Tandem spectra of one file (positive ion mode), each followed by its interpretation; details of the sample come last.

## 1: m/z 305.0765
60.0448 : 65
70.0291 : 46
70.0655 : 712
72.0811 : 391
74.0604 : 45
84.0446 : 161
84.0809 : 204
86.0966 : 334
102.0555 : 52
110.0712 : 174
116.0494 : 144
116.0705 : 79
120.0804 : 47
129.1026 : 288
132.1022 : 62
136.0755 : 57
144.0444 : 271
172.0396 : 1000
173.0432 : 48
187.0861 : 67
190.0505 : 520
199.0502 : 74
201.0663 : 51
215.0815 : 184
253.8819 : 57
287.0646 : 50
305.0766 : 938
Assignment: Likely formula C14H12N2O6 ([M+H]+, ion C14H13N2O6+). Likely class: Carboxylic acids and derivatives. Elutes at 83 s.
Chance of each structure for C14H12N2O6 [M+H]+: 2-(2-oxo-1,2-dihydroquinoline-4-carboxamido)succinic acid, O=C(O)CC(NC(=O)c1cc(O)nc2ccccc12)C(=O)O 11%; N#CC(=Cc1ccc(O)cc1)C(=O)NC(CC(=O)O)C(=O)O (in silico) 10%; other 79%
Peak assignments: 60.0448 C2H6NO+; 70.0291 C3H4NO+; 70.0655 C4H8N+; 84.0446 C4H6NO+; 102.0555 C4H8NO2+; 116.0494 C8H6N+; 120.0804 C8H10N+; 136.0755 C8H10NO+; 144.0444 C9H6NO+; 172.0396 C10H6NO2+; 187.0861 C11H11N2O+; 190.0505 C10H8NO3+; 199.0502 C11H7N2O2+; 201.0663 C11H9N2O2+; 215.0815 C12H11N2O2+ loss of C2H2O4; 305.0766 C14H13N2O6+ precursor

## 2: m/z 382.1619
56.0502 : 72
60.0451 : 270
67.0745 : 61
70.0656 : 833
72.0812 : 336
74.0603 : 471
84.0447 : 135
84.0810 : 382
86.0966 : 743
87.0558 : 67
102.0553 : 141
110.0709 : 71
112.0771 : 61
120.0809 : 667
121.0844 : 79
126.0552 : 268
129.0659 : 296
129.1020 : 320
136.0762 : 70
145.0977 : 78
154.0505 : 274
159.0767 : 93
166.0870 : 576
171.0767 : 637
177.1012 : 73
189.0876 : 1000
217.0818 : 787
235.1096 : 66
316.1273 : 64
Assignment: Likely formula C17H23N3O7 ([M+H]+, ion C17H24N3O7+). Elutes at 86 s.
Chance of each structure for C17H23N3O7 [M+H]+: Asp-Thr-Phe, CC(O)C(NC(=O)C(N)CC(=O)O)C(=O)NC(Cc1ccccc1)C(=O)O 9%; Ser-Glu-Phe, NC(CO)C(=O)NC(CCC(=O)O)C(=O)NC(Cc1ccccc1)C(=O)O 7%; Glu-Ser-Phe, NC(CCC(=O)O)C(=O)NC(CO)C(=O)NC(Cc1ccccc1)C(=O)O 4%; other 80%
Peak assignments: 56.0502 C3H6N+; 60.0451 C2H6NO+; 70.0656 C4H8N+; 72.0812 C4H10N+; 74.0603 C3H8NO+; 84.0447 C4H6NO+; 84.0810 C5H10N+; 86.0966 C5H12N+; 87.0558 C3H7N2O+; 102.0553 C4H8NO2+; 110.0709 C5H8N3+; 120.0809 C8H10N+; 126.0552 C6H8NO2+; 129.0659 C5H9N2O2+; 129.1020 C6H13N2O+; 136.0762 C8H10NO+; 145.0977 C6H13N2O2+; 154.0505 C7H8NO3+; 159.0767 C6H11N2O3+; 166.0870 C9H12NO2+; 171.0767 C7H11N2O3+; 189.0876 C7H13N2O4+; 217.0818 C8H13N2O5+

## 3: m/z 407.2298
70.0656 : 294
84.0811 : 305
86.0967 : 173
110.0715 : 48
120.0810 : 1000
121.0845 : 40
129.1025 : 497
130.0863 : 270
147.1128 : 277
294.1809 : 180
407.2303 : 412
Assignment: Likely formula C20H30N4O5 ([M+H]+, ion C20H31N4O5+). Likely class: Polypeptides. Elutes at 95 s.
Chance of each structure for C20H30N4O5 [M+H]+: CC(=O)NC(C)C(=O)NC(Cc1ccccc1)C(=O)NC(CCCCN)C(=O)O (in silico) 22%; other 78%
Peak assignments: 70.0656 C4H8N+; 84.0811 C5H10N+; 86.0967 C5H12N+; 110.0715 C5H8N3+; 120.0810 C8H10N+; 129.1025 C6H13N2O+; 130.0863 C6H12NO2+; 147.1128 C6H15N2O2+; 294.1809 C15H24N3O3+; 407.2303 C20H31N4O5+ precursor

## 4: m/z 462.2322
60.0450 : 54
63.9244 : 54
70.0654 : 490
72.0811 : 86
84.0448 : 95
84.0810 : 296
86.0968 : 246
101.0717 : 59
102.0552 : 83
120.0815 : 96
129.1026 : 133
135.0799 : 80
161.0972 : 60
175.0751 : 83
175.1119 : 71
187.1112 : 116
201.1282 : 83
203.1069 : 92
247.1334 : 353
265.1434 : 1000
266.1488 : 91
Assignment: The ion is C21H36NO10+. Likely class: Prenol lipids. Elutes at 96 s.
Peak assignments: 135.0799 C9H11O+; 161.0972 C11H13O+; 175.0751 C11H11O2+; 175.1119 C12H15O+; 187.1112 C13H15O+; 201.1282 C14H17O+; 203.1069 C13H15O2+; 247.1334 C15H19O3+; 265.1434 C15H21O4+

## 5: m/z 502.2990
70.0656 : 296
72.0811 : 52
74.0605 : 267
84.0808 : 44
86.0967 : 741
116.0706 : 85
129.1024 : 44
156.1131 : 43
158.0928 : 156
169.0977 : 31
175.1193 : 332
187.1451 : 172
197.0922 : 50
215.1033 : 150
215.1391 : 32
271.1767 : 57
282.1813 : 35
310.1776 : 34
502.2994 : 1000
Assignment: Likely formula C21H39N7O7 ([M+H]+, ion C21H40N7O7+). Likely class: Carboxylic acids and derivatives. Elutes at 97 s.
Peak assignments: 70.0656 C4H8N+; 72.0811 C4H10N+; 74.0605 C3H8NO+; 84.0808 C5H10N+; 86.0967 C5H12N+; 116.0706 C5H10NO2+; 129.1024 C6H13N2O+; 156.1131 C7H14N3O+; 158.0928 C6H12N3O2+; 169.0977 C8H13N2O2+; 175.1193 C6H15N4O2+; 187.1451 C9H19N2O2+; 197.0922 C9H13N2O3+; 215.1391 C10H19N2O3+; 271.1767 C12H23N4O3+; 282.1813 C14H24N3O3+; 502.2994 C21H40N7O7+ precursor
